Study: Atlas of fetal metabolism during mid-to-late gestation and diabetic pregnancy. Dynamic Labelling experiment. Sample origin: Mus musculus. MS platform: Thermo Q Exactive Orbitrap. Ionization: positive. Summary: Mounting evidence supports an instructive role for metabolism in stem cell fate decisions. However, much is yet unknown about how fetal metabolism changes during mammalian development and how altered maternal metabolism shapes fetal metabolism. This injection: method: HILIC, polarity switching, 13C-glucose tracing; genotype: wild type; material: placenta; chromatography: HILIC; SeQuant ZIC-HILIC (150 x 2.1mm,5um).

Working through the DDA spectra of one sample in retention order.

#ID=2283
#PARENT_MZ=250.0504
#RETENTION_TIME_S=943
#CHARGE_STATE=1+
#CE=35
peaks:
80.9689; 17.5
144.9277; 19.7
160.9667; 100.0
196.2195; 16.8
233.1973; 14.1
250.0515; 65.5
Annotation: Ion formula C7H17KNO4S+; adduct and structure open. This ion alone may not settle the call.
Annotated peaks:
- 160.9667: C3H6KO3S+ (C4H11NO lost)
- 250.0515: C7H17KNO4S+ precursor

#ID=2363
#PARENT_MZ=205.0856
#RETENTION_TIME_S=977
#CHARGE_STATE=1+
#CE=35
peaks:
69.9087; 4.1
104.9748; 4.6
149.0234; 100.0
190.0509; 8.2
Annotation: Ion formula C12H13O3+; adduct and structure open.
Structure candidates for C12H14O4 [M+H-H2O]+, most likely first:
- Diethyl phthalate, CCOC(=O)c1ccccc1C(=O)OCC (0.27)
- Monobutyl phthalate, CCCCOC(=O)c1ccccc1C(=O)O (0.03)
- none of these (0.70)
Annotated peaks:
- 149.0234: C8H5O3+ (C4H8 lost)

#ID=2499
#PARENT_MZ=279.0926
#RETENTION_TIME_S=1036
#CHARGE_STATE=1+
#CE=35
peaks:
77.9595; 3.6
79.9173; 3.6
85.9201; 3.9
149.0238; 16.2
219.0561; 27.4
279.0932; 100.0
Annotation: No confident match or formula.

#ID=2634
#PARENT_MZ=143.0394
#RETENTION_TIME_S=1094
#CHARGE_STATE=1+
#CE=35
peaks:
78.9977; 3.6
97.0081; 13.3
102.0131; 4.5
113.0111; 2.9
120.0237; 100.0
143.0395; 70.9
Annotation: No confident match or formula.

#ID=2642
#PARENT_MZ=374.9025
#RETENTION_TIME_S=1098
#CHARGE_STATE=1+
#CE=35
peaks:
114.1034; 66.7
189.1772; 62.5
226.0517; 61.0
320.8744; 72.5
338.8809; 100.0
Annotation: No annotation.
